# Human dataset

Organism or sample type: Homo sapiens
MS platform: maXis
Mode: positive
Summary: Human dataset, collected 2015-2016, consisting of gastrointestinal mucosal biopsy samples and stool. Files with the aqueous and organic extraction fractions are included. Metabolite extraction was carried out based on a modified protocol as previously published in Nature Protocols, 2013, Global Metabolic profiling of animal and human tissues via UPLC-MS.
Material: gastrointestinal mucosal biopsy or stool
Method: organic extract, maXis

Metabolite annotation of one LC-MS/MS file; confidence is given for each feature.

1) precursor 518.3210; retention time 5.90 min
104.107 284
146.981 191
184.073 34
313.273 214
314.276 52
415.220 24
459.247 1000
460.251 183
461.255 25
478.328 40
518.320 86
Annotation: Lipid LPC 16:0 (C24H50NO7P, [M+Na]+); chains and positions are not fixed.

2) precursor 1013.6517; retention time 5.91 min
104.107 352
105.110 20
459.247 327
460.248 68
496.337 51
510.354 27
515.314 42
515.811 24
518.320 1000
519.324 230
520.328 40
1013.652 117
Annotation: The ion is C48H100N2NaO14P2+.

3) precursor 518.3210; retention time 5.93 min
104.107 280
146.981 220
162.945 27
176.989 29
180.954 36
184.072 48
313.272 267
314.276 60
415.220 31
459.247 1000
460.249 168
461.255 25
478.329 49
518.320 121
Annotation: Lipid LPC 16:0 (C24H50NO7P, [M+Na]+); chains and positions are not fixed.

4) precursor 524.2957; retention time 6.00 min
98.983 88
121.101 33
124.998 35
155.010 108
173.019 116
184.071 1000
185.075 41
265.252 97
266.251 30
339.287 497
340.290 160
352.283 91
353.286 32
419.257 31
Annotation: Lipid LPS 18:1 (C24H46NO9P, [M+H]+); chains and positions are not fixed.

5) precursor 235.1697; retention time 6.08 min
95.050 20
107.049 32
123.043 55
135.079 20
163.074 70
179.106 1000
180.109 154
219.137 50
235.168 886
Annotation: 3,5-Ditert-butyl-4-hydroxybenzaldehyde, CC(C)(C)c1cc(C=O)cc(C(C)(C)C)c1O; C15H22O2, [M+H]+. No standard was run.
Structure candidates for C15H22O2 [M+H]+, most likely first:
3,5-Ditert-butyl-4-hydroxybenzaldehyde, CC(C)(C)c1cc(C=O)cc(C(C)(C)C)c1O (90%)
3,5-Di-tert-butylsalicylaldehyde, CC(C)(C)c1cc(C=O)c(O)c(C(C)(C)C)c1 (5%)
other (5%)

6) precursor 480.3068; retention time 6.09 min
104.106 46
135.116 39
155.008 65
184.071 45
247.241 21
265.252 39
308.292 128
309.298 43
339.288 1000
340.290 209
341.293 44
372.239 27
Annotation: lysophosphatidylethanolamine; LPE 18:1; C23H46NO7P; [M+H]+.

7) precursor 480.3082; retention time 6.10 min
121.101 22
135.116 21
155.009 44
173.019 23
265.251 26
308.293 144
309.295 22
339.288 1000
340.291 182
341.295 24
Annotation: Lipid: LPE 18:1 (C23H46NO7P, [M+H]+). The chain is known only by its carbons and double bonds.

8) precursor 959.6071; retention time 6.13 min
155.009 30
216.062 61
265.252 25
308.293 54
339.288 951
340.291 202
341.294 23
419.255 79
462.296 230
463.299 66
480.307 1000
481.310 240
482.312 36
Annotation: The ion is C46H93N2O14P2+. Class: Glycerophospholipids.

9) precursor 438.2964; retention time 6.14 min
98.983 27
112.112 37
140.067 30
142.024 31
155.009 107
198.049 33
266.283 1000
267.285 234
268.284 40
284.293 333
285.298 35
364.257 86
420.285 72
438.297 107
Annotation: C21H44NO6P, [M+H]+: LPE O-16:1 or an isomer (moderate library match). The chain is known only by its carbons and double bonds.

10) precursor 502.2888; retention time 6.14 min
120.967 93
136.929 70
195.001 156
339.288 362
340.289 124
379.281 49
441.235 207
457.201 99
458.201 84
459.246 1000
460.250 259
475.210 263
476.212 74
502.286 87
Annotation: C23H46NO7P, [M+Na]+: LPE 18:1 or an isomer (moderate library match). The chain is known only by its carbons and double bonds.

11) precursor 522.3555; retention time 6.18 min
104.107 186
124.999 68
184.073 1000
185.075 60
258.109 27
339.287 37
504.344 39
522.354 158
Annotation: LPC 18:1, C26H52NO7P, [M+H]+; lysophosphatidylcholine by its class-specific fragments. The chain is known only by its carbons and double bonds.

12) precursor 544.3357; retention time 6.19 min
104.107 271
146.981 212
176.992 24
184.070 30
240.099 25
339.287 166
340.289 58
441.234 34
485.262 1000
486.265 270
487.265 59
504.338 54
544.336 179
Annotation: Ion C26H52NNaO7P+, likely [M+Na]+ of C26H52NO7P; structure open.

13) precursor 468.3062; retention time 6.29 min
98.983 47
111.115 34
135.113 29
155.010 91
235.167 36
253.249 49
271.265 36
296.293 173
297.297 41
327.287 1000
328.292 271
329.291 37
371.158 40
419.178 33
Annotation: [M+H]+ of LPE 17:0, C22H46NO7P (rule-based lipid annotation).

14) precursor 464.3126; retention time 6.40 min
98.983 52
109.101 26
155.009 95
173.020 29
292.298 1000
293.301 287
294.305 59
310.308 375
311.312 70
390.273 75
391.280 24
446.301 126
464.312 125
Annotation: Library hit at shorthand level: LPE O-18:2 | C23H46NO6P | [M+H]+.

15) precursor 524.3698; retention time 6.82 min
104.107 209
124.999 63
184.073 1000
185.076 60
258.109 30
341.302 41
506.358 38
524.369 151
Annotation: Lipid: LPC 18:0 (C26H54NO7P, [M+H]+).

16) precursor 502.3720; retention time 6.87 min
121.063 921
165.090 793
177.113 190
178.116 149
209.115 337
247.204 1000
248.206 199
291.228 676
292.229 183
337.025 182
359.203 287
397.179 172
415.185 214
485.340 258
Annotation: The ion is C27H52NO7+. Class: Phenol ethers.
Structure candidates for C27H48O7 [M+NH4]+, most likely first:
CCCCCCCCCc1ccc(OCCOCCOCCOCCOCCOCCO)cc1 (40%)
CCCCCCCCCc1ccccc1OCCOCCOCCOCCOCCOCCO (23%)
other (37%)

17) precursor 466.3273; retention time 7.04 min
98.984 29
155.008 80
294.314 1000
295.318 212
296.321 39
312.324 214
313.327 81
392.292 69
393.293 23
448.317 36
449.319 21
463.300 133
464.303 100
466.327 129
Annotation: Ion C23H49NO6P+, likely [M+H]+ of C23H48NO6P; structure open.
Structure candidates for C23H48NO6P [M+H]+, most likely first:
CCCCCCCCC=CCCCCCCCCNCCOP(=O)(O)OCC(O)CO (in silico) (9%)
other (91%)

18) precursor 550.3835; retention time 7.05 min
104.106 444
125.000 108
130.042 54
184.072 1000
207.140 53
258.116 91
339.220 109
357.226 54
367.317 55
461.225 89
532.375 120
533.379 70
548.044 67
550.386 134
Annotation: Fragments are those of a lysophosphatidylcholine. Mass fits LPC 20:1, C28H56NO7P, as [M+H]+.

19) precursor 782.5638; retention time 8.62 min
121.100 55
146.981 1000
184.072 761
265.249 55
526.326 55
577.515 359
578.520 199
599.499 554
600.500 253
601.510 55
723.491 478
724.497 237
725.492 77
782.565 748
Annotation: Ion C42H82NNaO8P+, likely [M+Na]+ of C42H82NO8P; structure open.

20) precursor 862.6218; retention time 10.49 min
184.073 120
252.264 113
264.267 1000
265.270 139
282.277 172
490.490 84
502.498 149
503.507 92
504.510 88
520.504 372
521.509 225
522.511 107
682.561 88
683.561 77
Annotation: Ion C46H88NO13+, likely [M+H]+ of C46H87NO13; structure open.

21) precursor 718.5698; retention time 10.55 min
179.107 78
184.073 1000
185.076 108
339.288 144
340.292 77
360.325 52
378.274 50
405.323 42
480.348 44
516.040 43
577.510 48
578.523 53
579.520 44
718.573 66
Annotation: ether phosphatidylcholine; PC O-32:1; C40H80NO7P; [M+H]+.

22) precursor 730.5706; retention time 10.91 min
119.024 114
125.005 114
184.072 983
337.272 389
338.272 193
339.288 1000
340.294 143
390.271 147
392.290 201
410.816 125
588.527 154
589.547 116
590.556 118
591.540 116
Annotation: The ion is C41H81NO7P+.

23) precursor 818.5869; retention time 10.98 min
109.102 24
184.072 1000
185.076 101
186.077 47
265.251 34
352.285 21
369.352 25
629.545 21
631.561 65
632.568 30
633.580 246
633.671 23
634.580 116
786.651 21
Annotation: Ion C44H85NO10P+, likely [M+H]+ of C44H84NO10P; structure open. Class: Glycerophospholipids.

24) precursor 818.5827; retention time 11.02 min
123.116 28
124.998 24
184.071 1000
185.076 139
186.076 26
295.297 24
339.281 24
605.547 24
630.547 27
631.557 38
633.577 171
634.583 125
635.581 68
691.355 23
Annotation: Ion C44H85NO10P+, likely [M+H]+ of C44H84NO10P; structure open.

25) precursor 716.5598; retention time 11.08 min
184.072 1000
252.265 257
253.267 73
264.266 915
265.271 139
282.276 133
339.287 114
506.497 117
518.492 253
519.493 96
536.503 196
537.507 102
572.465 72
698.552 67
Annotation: ether phosphatidylcholine; PC O-32:2; C40H78NO7P; [M+H]+. Only the total of carbons and double bonds is known.

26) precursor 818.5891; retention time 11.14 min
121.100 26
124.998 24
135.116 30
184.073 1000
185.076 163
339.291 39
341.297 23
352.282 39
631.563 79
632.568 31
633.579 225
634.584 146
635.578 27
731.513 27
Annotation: Ion C44H85NO10P+, likely [M+H]+ of C44H84NO10P; structure open. Class: Glycerophospholipids.

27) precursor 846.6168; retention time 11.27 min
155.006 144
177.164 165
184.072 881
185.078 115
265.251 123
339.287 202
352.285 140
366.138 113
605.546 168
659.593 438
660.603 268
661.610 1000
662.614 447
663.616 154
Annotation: Fragments are those of a phosphatidylserine. Mass fits PS 40:1, C46H88NO10P, as [M+H]+.

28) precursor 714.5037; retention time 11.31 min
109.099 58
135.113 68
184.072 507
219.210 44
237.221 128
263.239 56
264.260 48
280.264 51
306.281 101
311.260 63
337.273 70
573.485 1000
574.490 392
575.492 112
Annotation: The ion is C39H73NO8P+. Class: Glycerophospholipids.

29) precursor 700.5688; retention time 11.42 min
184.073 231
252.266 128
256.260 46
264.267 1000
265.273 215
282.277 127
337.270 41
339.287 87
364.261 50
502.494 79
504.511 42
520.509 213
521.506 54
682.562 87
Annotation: Fragments are those of a hexosylceramide. Mass fits HexCer 18:1;O2/16:0, C40H77NO8, as [M+H]+.

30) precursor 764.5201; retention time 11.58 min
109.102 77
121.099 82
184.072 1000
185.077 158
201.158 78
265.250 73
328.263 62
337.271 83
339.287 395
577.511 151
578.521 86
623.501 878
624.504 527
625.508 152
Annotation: The ion is C43H75NO8P+.

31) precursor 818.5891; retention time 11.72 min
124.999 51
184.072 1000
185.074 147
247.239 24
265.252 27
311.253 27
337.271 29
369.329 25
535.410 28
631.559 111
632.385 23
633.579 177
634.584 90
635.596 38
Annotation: Ion C44H85NO10P+, likely [M+H]+ of C44H84NO10P; structure open. Class: Glycerophospholipids.

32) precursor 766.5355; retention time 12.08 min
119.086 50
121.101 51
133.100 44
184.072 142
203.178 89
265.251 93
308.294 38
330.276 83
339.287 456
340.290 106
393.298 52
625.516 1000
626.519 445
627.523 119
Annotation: The ion is C43H77NO8P+.

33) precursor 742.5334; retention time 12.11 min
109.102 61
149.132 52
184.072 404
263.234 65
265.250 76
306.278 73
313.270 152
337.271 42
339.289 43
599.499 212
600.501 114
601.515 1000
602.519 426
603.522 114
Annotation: The ion is C41H77NO8P+. Class: Glycerophospholipids.

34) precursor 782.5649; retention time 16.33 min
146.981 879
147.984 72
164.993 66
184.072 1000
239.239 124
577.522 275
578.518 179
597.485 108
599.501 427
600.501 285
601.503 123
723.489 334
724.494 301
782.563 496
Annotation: The ion is C42H82NNaO8P+.
